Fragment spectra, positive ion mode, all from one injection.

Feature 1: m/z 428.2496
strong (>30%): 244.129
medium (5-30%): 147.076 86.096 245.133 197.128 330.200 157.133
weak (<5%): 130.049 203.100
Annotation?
Ion C19H34N5O6+, likely [M+H]+ of C19H33N5O6; structure open. Estimated probability 0.97. Eluted at 1.8 min.
Peak assignments: 330.200 C15H28N3O5+; 244.129 C10H18N3O4+; 197.128 C10H17N2O2+; 157.133 C8H17N2O+; 147.076 C5H11N2O3+; 130.049 C5H8NO3+; 86.096 C5H12N+
Candidates for C19H33N5O6 [M+H]+, with the chance of each: CCC(C)C(NC(=O)C(C)N)C(=O)N1CCCC1C(=O)NC(CCC(N)=O)C(=O)O (in silico), p=0.14; CC(C)CC(NC(=O)C(C)N)C(=O)N1CCCC1C(=O)NC(CCC(N)=O)C(=O)O (in silico), p=0.09; something else, p=0.77

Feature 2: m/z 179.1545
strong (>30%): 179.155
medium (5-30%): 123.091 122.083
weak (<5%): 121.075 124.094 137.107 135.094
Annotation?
Ion C11H19N2+, likely [M+H]+ of C11H18N2; structure open. Class: Diazines. Estimated probability 0.98. Eluted at 3.6 min.
Peak assignments: 179.155 precursor; 137.107 C8H13N2+; 123.091 C7H11N2+; 121.075 C7H9N2+
Candidates for C11H18N2 [M+H]+, with the chance of each: Cc1cnc(C)c(CCC(C)C)n1, p=0.48; 3,5-dimethyl-2-(3-methylbutyl)pyrazine, Cc1cnc(CCC(C)C)c(C)n1, p=0.12; 5-Isopentyl-2,3-dimethylpyrazine, Cc1ncc(CCC(C)C)nc1C, p=0.04; something else, p=0.36

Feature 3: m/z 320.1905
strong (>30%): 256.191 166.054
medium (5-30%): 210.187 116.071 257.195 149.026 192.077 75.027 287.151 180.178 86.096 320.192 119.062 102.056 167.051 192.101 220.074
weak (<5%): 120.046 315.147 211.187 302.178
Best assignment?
Ion C15H30NO4S+, likely [M+H]+ of C15H29NO4S; structure open. Estimated probability 0.99. Eluted at 3.3 min.
Peak assignments: 320.192 precursor; 302.178 C15H28NO3S+; 256.191 C14H26NO3+; 210.187 C13H24NO+; 167.051 C9H11OS+; 166.054 C5H12NO3S+; 149.026 C5H9O3S+; 120.046 C4H10NOS+; 116.071 C5H10NO2+; 102.056 C4H8NO2+; 86.096 C5H12N+; 75.027 C3H7S+
Candidates for C15H29NO4S [M+H]+, with the chance of each: 2-(decanoylamino)-4-methylsulfinylbutanoic acid, CCCCCCCCCC(=O)NC(CCS(C)=O)C(=O)O (in silico), p=0.16; something else, p=0.84

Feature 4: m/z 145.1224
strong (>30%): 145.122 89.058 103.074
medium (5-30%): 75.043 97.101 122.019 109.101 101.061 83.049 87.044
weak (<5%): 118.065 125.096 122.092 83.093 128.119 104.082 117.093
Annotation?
Ion C8H17O2+, likely [M+H]+ of C8H16O2; structure open. Estimated probability 0.94. Eluted at 3.5 min.
Peak assignments: 145.122 precursor; 109.101 C8H13+; 103.074 C5H11O2+; 97.101 C7H13+; 87.044 C4H7O2+; 83.049 C5H7O+; 75.043 C3H7O2+
Candidates for C8H16O2 [M+H]+, with the chance of each: octanoate, CCCCCCCC(=O)O, p=0.23; 6-Methylheptanoic acid, CC(C)CCCCC(=O)O, p=0.05; Methyl heptanoate, CCCCCCC(=O)OC, p=0.04; something else, p=0.68

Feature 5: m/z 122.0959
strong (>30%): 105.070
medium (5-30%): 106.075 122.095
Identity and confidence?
The ion is C8H12N+. Estimated probability 0.92. Eluted at 4.9 min.
Peak assignments: 122.095 precursor; 105.070 C8H9+

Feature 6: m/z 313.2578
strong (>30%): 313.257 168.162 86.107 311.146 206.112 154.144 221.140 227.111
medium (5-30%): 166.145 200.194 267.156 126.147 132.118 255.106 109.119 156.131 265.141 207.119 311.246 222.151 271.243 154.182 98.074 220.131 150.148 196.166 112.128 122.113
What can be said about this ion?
Unknown. Eluted at 3.1 min.

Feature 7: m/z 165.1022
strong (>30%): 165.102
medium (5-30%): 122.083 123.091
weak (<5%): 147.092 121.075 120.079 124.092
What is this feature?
Ion C9H13N2O+, likely [M+H]+ of C9H12N2O; structure open. Estimated probability 1.00. Eluted at 1.9 min.
Peak assignments: 165.102 precursor; 147.092 C9H11N2+; 123.091 C7H11N2+; 121.075 C7H9N2+; 120.079 C8H10N+

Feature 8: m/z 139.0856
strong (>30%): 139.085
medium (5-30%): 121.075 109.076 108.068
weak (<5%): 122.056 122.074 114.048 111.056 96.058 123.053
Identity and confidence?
The ion is C7H11N2O+. Estimated probability 1.00. Eluted at 3.3 min.
Peak assignments: 139.085 precursor; 121.075 C7H9N2+; 111.056 C5H7N2O+; 109.076 C6H9N2+

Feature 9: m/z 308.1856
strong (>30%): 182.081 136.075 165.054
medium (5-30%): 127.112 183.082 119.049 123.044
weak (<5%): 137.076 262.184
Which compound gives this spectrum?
Level 2: Tyr-C8:0 | C17H25NO4 | [M+H]+ | CCCCCCCC(=O)NC(Cc1ccc(O)cc1)C(=O)O Regioisomers cannot be ruled out by MS2. Eluted at 3.2 min.
Peak assignments: 182.081 C9H12NO3+ (piece *NC(Cc1ccc(O)cc1)C(=O)O); 165.054 C9H9O3+ (piece *C(Cc1ccc(O)cc1)C(=O)O); 136.075 C8H10NO+ tyrosine immonium; 127.112 C8H15O+ (piece *C(=O)CCCCCCC); 123.044 C7H7O2+; 119.049 C8H7O+

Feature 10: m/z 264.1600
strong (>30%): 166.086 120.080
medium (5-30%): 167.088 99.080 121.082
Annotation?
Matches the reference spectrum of Phe-C6:0. Formula C15H21NO3, ion [M+H]+, structure c1ccccc1CC(NC(=O)CCCCC)C(=O)O. Eluted at 3.2 min.
Peak assignments: 166.086 C9H12NO2+ (piece *NC(Cc1ccccc1)C(=O)O); 120.080 C8H10N+ phenylalanine immonium; 99.080 C6H11O+ (piece *C(=O)CCCCC)

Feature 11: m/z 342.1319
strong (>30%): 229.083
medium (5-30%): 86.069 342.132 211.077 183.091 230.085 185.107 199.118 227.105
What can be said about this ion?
Unknown. Eluted at 2.4 min.

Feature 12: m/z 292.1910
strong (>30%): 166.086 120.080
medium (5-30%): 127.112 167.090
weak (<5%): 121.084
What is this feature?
C17H25NO3, seen as [M+H]+. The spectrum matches Phe-C8:0, CCCCCCCC(=O)NC(Cc1ccccc1)C(=O)O (MSI level 2). Stereochemistry is not determined. Eluted at 3.8 min.
Peak assignments: 166.086 C9H12NO2+ (piece *NC(Cc1ccccc1)C(=O)O); 127.112 C8H15O+ (piece *C(=O)CCCCCCC); 120.080 C8H10N+ phenylalanine immonium

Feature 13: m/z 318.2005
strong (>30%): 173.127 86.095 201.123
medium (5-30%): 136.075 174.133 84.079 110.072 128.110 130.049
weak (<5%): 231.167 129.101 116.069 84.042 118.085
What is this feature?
Ion C14H28N3O5+, likely [M+H]+ of C14H27N3O5; structure open. Estimated probability 0.97. Eluted at 1.7 min.
Peak assignments: 201.123 C9H17N2O3+; 173.127 C8H17N2O2+; 136.075 C8H10NO+; 130.049 C5H8NO3+; 129.101 C6H13N2O+; 118.085 C5H12NO2+; 116.069 C5H10NO2+; 110.072 C5H8N3+; 86.095 C5H12N+; 84.079 C5H10N+
Candidates for C14H27N3O5 [M+H]+, with the chance of each: Ser-Leu-Val, CC(C)CC(NC(=O)C(N)CO)C(=O)NC(C(=O)O)C(C)C, p=0.19; Ser-Ile-Val, CCC(C)C(NC(=O)C(N)CO)C(=O)NC(C(=O)O)C(C)C, p=0.11; something else, p=0.70

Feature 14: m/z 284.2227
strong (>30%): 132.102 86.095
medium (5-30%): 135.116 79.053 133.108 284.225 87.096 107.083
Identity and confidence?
The ion is C16H30NO3+. Estimated probability 1.00. Eluted at 4.1 min.
Peak assignments: 284.225 precursor; 135.116 C10H15+; 132.102 C6H14NO2+; 86.095 C5H12N+; 79.053 C6H7+

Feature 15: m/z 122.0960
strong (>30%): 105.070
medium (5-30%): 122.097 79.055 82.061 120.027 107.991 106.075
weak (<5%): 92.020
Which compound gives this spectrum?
The ion is C8H12N+. Class: Benzene and substituted derivatives. Estimated probability 1.00. Eluted at 3.6 min.
Peak assignments: 122.097 precursor; 105.070 C8H9+; 79.055 C6H7+

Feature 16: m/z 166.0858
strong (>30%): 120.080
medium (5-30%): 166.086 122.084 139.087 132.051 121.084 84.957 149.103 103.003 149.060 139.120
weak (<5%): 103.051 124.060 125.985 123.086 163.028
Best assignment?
Ion C9H12NO2+, likely [M+H]+ of C9H11NO2; structure open. Estimated probability 0.93. Eluted at 3.8 min.
Peak assignments: 166.086 precursor; 149.060 C9H9O2+; 120.080 C8H10N+
Candidates, with the chance of each: Cinnamic acid, O=C(O)C=Cc1ccccc1 as [M+NH4]+, p=0.19; Phenylalanine, NC(Cc1ccccc1)C(=O)O as [M+H]+, p=0.11; something else, p=0.70

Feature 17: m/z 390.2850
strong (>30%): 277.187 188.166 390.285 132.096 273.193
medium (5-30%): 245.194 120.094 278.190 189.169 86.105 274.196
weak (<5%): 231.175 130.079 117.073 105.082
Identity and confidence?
Not annotated. Eluted at 3.1 min.

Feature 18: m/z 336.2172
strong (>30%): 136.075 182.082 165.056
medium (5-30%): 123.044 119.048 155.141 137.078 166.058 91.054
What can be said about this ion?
[M+H]+, C19H29NO4, CCCCCCCCCC(=O)NC(Cc1ccc(O)cc1)C(=O)O, C10:0 N-Acyl Tyrosine [level 2] A positional isomer or stereoisomer could give the same spectrum. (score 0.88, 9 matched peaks). Eluted at 3.8 min.
Peak assignments: 182.082 C9H12NO3+ (piece *NC(Cc1ccc(O)cc1)C(=O)O); 165.056 C9H9O3+ (piece *C(Cc1ccc(O)cc1)C(=O)O); 136.075 C8H10NO+ tyrosine immonium; 123.044 C7H7O2+; 119.048 C8H7O+; 91.054 C7H7+ benzyl/tropylium

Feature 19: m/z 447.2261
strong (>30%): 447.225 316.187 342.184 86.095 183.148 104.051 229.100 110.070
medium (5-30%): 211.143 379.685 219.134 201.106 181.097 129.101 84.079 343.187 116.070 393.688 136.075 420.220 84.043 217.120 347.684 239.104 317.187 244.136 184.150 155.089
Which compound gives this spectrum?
Ion C19H35N4O6S+, likely [M+H]+ of C19H34N4O6S; structure open. Estimated probability 0.98. Eluted at 1.8 min.
Peak assignments: 447.225 precursor; 342.184 C16H28N3O3S+; 316.187 C14H26N3O5+; 244.136 C12H22NO2S+; 219.134 C9H19N2O4+; 211.143 C11H19N2O2+; 201.106 C9H17N2OS+; 183.148 C10H19N2O+; 181.097 C9H13N2O2+; 155.089 C9H15S+; 136.075 C8H10NO+; 129.101 C6H13N2O+; 116.070 C5H10NO2+; 110.070 C5H8N3+; 104.051 C4H10NS+; 86.095 C5H12N+; 84.079 C5H10N+; 84.043 C4H6NO+
Candidates for C19H34N4O6S [M+H]+, with the chance of each: CSCCC(N)C(=O)N1CCCC1C(=O)NC(CC(C)C)C(=O)NC(CO)C(=O)O (in silico), p=0.08; CCC(C)C(NC(=O)C1CCCN1C(=O)C(N)CCSC)C(=O)NC(CO)C(=O)O (in silico), p=0.07; something else, p=0.85

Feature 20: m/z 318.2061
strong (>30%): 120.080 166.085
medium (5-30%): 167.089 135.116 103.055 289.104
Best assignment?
The ion is C19H28NO3+. Estimated probability 1.00. Eluted at 4.1 min.
Peak assignments: 166.085 C9H12NO2+; 135.116 C10H15+; 120.080 C8H10N+; 103.055 C8H7+

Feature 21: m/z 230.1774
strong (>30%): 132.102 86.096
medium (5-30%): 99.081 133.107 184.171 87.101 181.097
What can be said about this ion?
Ion C12H24NO3+, likely [M+H]+ of C12H23NO3; structure open. Estimated probability 1.00. Eluted at 3.2 min.
Peak assignments: 132.102 C6H14NO2+; 99.081 C6H11O+; 86.096 C5H12N+

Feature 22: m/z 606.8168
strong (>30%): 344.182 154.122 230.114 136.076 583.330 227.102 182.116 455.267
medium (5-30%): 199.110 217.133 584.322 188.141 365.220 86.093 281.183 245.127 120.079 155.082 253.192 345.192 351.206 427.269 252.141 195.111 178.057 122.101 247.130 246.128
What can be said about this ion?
No annotation. Eluted at 3.4 min.

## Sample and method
Organism: Klebsiella pneumoniae
Mass spectrometer: maXis 4G
Preparation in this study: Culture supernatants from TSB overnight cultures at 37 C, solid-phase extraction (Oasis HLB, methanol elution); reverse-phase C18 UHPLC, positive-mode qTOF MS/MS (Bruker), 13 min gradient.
Extract: solid-phase extraction, methanol eluate
Medium: tryptic soy broth
Material: culture supernatant
Title: AMG Bloom Attack
Keywords: bacteria, cultures, bloom
